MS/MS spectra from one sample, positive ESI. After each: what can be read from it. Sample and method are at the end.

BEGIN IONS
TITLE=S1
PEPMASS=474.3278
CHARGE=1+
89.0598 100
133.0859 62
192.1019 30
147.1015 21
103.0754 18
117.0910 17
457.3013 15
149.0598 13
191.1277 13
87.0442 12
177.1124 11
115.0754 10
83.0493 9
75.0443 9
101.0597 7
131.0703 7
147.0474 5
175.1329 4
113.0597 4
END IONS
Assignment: Ion formula C21H48NO10+; adduct and structure open. Estimated probability 0.99. Observed at 5.1 min.
Peak assignments: m/z 75.0443 C3H7O2+ | m/z 83.0493 C5H7O+ | m/z 87.0442 C4H7O2+ | m/z 89.0598 C4H9O2+ | m/z 101.0597 C5H9O2+ | m/z 103.0754 C5H11O2+ | m/z 113.0597 C6H9O2+ | m/z 115.0754 C6H11O2+ | m/z 117.0910 C6H13O2+ | m/z 131.0703 C6H11O3+ | m/z 133.0859 C6H13O3+ | m/z 147.1015 C7H15O3+ | m/z 149.0598 C9H9O2+ | m/z 175.1329 C9H19O3+ | m/z 177.1124 C8H17O4+ | m/z 191.1277 C9H19O4+ | m/z 192.1019 C11H14NO2+ | m/z 457.3013 C21H45O10+ (loss of NH3)

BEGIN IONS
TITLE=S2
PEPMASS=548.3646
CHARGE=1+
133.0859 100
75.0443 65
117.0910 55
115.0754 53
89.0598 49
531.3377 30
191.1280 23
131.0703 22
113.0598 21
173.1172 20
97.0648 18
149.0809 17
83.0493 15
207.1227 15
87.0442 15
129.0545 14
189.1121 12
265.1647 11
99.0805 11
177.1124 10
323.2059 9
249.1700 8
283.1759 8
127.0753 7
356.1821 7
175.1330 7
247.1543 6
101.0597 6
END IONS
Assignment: Likely formula C24H50O12 ([M+NH4]+, ion C24H54NO12+). Estimated probability 1.00. Observed at 5.1 min.
Peak assignments: m/z 75.0443 C3H7O2+ | m/z 83.0493 C5H7O+ | m/z 87.0442 C4H7O2+ | m/z 89.0598 C4H9O2+ | m/z 97.0648 C6H9O+ | m/z 99.0805 C6H11O+ | m/z 101.0597 C5H9O2+ | m/z 113.0598 C6H9O2+ | m/z 115.0754 C6H11O2+ | m/z 117.0910 C6H13O2+ | m/z 127.0753 C7H11O2+ | m/z 129.0545 C6H9O3+ | m/z 131.0703 C6H11O3+ | m/z 133.0859 C6H13O3+ | m/z 149.0809 C6H13O4+ | m/z 173.1172 C9H17O3+ | m/z 175.1330 C9H19O3+ | m/z 177.1124 C8H17O4+ | m/z 189.1121 C9H17O4+ | m/z 191.1280 C9H19O4+ | m/z 207.1227 C9H19O5+ | m/z 247.1543 C12H23O5+ | m/z 249.1700 C12H25O5+ | m/z 265.1647 C12H25O6+ | m/z 283.1759 C12H27O7+ | m/z 531.3377 C24H51O12+ (loss of NH3)

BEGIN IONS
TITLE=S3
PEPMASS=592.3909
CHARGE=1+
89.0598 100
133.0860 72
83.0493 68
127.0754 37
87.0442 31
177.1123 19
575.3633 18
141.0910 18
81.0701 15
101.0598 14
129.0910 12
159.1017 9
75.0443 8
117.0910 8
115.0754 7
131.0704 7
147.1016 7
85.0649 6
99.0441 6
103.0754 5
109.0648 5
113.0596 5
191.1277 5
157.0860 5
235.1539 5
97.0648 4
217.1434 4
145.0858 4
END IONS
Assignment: Likely formula C26H54O13 ([M+NH4]+, ion C26H58NO13+). Estimated probability 0.99. Observed at 5.2 min.
Peak assignments: m/z 75.0443 C3H7O2+ | m/z 81.0701 C6H9+ | m/z 83.0493 C5H7O+ | m/z 85.0649 C5H9O+ | m/z 87.0442 C4H7O2+ | m/z 89.0598 C4H9O2+ | m/z 97.0648 C6H9O+ | m/z 99.0441 C5H7O2+ | m/z 101.0598 C5H9O2+ | m/z 103.0754 C5H11O2+ | m/z 109.0648 C7H9O+ | m/z 113.0596 C6H9O2+ | m/z 115.0754 C6H11O2+ | m/z 117.0910 C6H13O2+ | m/z 127.0754 C7H11O2+ | m/z 129.0910 C7H13O2+ | m/z 131.0704 C6H11O3+ | m/z 133.0860 C6H13O3+ | m/z 141.0910 C8H13O2+ | m/z 145.0858 C7H13O3+ | m/z 147.1016 C7H15O3+ | m/z 157.0860 C8H13O3+ | m/z 159.1017 C8H15O3+ | m/z 177.1123 C8H17O4+ | m/z 191.1277 C9H19O4+ | m/z 217.1434 C11H21O4+ | m/z 235.1539 C11H23O5+ | m/z 575.3633 C26H55O13+ (loss of NH3)

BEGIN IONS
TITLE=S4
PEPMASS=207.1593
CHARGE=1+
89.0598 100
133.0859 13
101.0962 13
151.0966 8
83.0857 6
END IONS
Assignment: Ion formula C10H23O4+; adduct and structure open. Likely class: Organooxygen compounds. Estimated probability 1.00. Observed at 5.3 min.
Peak assignments: m/z 83.0857 C6H11+ (loss of C4H12O4) | m/z 89.0598 C4H9O2+ (loss of C6H14O2) | m/z 101.0962 C6H13O+ (loss of C4H10O3) | m/z 133.0859 C6H13O3+ (loss of C4H10O) | m/z 151.0966 C6H15O4+ (loss of C4H8)

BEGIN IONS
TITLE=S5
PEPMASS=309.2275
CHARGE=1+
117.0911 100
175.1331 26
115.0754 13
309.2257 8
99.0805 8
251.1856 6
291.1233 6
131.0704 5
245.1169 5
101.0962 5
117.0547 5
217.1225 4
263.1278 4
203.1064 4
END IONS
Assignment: Likely formula C15H32O6 ([M+H]+, ion C15H33O6+). Likely class: Organooxygen compounds. Estimated probability 0.94. Observed at 5.3 min.
Peak assignments: m/z 99.0805 C6H11O+ | m/z 101.0962 C6H13O+ | m/z 115.0754 C6H11O2+ (loss of C9H22O4) | m/z 117.0547 C5H9O3+ (loss of C10H24O3) | m/z 117.0911 C6H13O2+ (loss of C9H20O4) | m/z 131.0704 C6H11O3+ (loss of C9H22O3) | m/z 175.1331 C9H19O3+ (loss of C6H14O3) | m/z 251.1856 C12H27O5+ (loss of C3H6O) | m/z 309.2257 precursor
Possible structures for C15H32O6 [M+H]+ (probability): PPG (5), CC(O)COC(C)COC(C)COC(C)COC(C)CO: 0.19 | OCCCOCCCOCCCOCCCOCCCO: 0.10 | CC(O)COCC(C)OC(C)COCC(C)OC(C)CO: 0.08 | CC(O)COC(C)COCC(C)OCC(C)OCC(C)O: 0.05 | CC(O)COCC(C)OCC(C)OCC(C)OCC(C)O (in silico): 0.03 | other: 0.55

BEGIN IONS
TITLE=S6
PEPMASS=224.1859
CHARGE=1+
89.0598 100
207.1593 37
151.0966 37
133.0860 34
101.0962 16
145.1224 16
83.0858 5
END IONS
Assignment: C10H22O4, seen as [M+NH4]+; assigned to Triethylene glycol monobutyl ether, CCCCOCCOCCOCCO. Likely class: Organooxygen compounds. Estimated probability 0.96. Observed at 5.3 min.
Peak assignments: m/z 83.0858 C6H11+ (loss of C4H15NO4) | m/z 89.0598 C4H9O2+ (piece *CCOCCO) | m/z 101.0962 C6H13O+ (piece *CCOCCCC) | m/z 145.1224 C8H17O2+ (piece *CCOCCOCCCC) | m/z 151.0966 C6H15O4+ (piece *OCCOCCOCCO) | m/z 207.1593 C10H23O4+ (loss of NH3)
Possible structures for C10H22O4 [M+NH4]+ (probability): Triethylene glycol monobutyl ether, CCCCOCCOCCOCCO: 0.96 | other: 0.04

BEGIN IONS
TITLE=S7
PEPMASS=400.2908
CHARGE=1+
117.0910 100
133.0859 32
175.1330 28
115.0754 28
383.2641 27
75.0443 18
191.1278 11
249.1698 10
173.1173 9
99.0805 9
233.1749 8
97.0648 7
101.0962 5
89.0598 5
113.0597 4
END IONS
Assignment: Likely formula C18H38O8 ([M+NH4]+, ion C18H42NO8+). Estimated probability 0.98. Observed at 5.4 min.
Peak assignments: m/z 75.0443 C3H7O2+ | m/z 89.0598 C4H9O2+ | m/z 97.0648 C6H9O+ | m/z 99.0805 C6H11O+ | m/z 101.0962 C6H13O+ | m/z 113.0597 C6H9O2+ | m/z 115.0754 C6H11O2+ | m/z 117.0910 C6H13O2+ | m/z 133.0859 C6H13O3+ | m/z 173.1173 C9H17O3+ | m/z 175.1330 C9H19O3+ | m/z 191.1278 C9H19O4+ | m/z 383.2641 C18H39O8+ (loss of NH3)
Possible structures for C18H38O8 [M+NH4]+ (probability): CC(CO)OCC(C)OCC(C)OCC(C)OCC(C)OCC(O)CO (in silico): 0.07 | CC(O)COC(C)COC(C)COC(C)COC(C)COCC(O)CO (in silico): 0.04 | other: 0.89

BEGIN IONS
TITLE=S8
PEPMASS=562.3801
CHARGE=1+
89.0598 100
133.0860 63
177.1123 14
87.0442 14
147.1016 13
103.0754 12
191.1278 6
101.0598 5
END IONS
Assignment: Likely formula C25H52O12 ([M+NH4]+, ion C25H56NO12+). Likely class: Organooxygen compounds. Estimated probability 0.98. Observed at 5.4 min.
Peak assignments: m/z 87.0442 C4H7O2+ | m/z 89.0598 C4H9O2+ | m/z 101.0598 C5H9O2+ | m/z 103.0754 C5H11O2+ | m/z 133.0860 C6H13O3+ | m/z 147.1016 C7H15O3+ | m/z 177.1123 C8H17O4+ | m/z 191.1278 C9H19O4+
Possible structures for C25H52O12 [M+NH4]+ (probability): CC(C)OCCOCCOCCOCCOCCOCCOCCOCCOCCOCCOCCO: 0.06 | CCOCCOCCOCCOCCOCCOCCOCCOCCOCCOCCOCCOC: 0.05 | CC(COCCOCCOCCOCCOCCO)OCC(C)OCC(C)OCCOCCOCCO (in silico): 0.04 | other: 0.85

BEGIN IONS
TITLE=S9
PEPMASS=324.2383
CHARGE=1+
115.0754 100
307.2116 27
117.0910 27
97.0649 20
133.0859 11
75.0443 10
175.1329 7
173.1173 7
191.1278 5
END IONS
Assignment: Likely formula C15H30O6 ([M+NH4]+, ion C15H34NO6+). Estimated probability 0.98. Observed at 5.5 min.
Peak assignments: m/z 75.0443 C3H7O2+ | m/z 97.0649 C6H9O+ | m/z 115.0754 C6H11O2+ | m/z 117.0910 C6H13O2+ | m/z 133.0859 C6H13O3+ (loss of C9H21NO3) | m/z 173.1173 C9H17O3+ (loss of C6H17NO3) | m/z 175.1329 C9H19O3+ (loss of C6H15NO3) | m/z 191.1278 C9H19O4+ (loss of C6H15NO2) | m/z 307.2116 C15H31O6+ (loss of NH3)

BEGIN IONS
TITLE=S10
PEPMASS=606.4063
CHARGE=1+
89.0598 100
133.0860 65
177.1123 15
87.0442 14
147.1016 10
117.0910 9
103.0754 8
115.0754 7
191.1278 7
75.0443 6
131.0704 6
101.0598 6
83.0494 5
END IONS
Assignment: Likely formula C27H56O13 ([M+NH4]+, ion C27H60NO13+). Likely class: Organooxygen compounds. Estimated probability 0.97. Observed at 5.6 min.
Peak assignments: m/z 75.0443 C3H7O2+ | m/z 83.0494 C5H7O+ | m/z 87.0442 C4H7O2+ | m/z 89.0598 C4H9O2+ | m/z 101.0598 C5H9O2+ | m/z 103.0754 C5H11O2+ | m/z 115.0754 C6H11O2+ | m/z 117.0910 C6H13O2+ | m/z 131.0704 C6H11O3+ | m/z 133.0860 C6H13O3+ | m/z 147.1016 C7H15O3+ | m/z 177.1123 C8H17O4+ | m/z 191.1278 C9H19O4+

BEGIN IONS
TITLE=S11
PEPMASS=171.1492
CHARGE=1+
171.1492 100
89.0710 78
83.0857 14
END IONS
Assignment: Likely formula C9H18N2O ([M+H]+, ion C9H19N2O+). Estimated probability 0.96. Observed at 5.6 min.
Peak assignments: m/z 83.0857 C6H11+ (loss of C3H8N2O) | m/z 89.0710 C3H9N2O+ (loss of C6H10) | m/z 171.1492 precursor

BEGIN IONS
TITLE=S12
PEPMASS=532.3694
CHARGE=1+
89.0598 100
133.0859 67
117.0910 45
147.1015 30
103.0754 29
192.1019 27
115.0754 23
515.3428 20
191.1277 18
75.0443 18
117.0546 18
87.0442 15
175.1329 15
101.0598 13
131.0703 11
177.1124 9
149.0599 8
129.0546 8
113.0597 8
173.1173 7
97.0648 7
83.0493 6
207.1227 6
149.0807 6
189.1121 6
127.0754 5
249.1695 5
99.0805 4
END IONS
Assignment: Ion formula C24H54NO11+; adduct and structure open. Likely class: Organooxygen compounds. Estimated probability 0.97. Observed at 5.7 min.
Peak assignments: m/z 75.0443 C3H7O2+ | m/z 83.0493 C5H7O+ | m/z 87.0442 C4H7O2+ | m/z 89.0598 C4H9O2+ | m/z 97.0648 C6H9O+ | m/z 99.0805 C6H11O+ | m/z 101.0598 C5H9O2+ | m/z 103.0754 C5H11O2+ | m/z 113.0597 C6H9O2+ | m/z 115.0754 C6H11O2+ | m/z 117.0546 C5H9O3+ | m/z 117.0910 C6H13O2+ | m/z 127.0754 C7H11O2+ | m/z 129.0546 C6H9O3+ | m/z 131.0703 C6H11O3+ | m/z 133.0859 C6H13O3+ | m/z 147.1015 C7H15O3+ | m/z 149.0599 C9H9O2+ | m/z 149.0807 C6H13O4+ | m/z 173.1173 C9H17O3+ | m/z 175.1329 C9H19O3+ | m/z 177.1124 C8H17O4+ | m/z 189.1121 C9H17O4+ | m/z 191.1277 C9H19O4+ | m/z 192.1019 C11H14NO2+ | m/z 207.1227 C9H19O5+ | m/z 249.1695 C12H25O5+ | m/z 515.3428 C24H51O11+ (loss of NH3)

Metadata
Source given for the study: environmental samples
MS platform: Q Exactive
Preparation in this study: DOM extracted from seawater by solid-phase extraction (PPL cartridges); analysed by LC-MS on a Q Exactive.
This injection: setting: coral reef; extract: solid-phase extraction (PPL); material: coral reef seawater dissolved organic matter; method: Q Exactive LC-MS
Dataset: DOM - Curacao Coral Reef
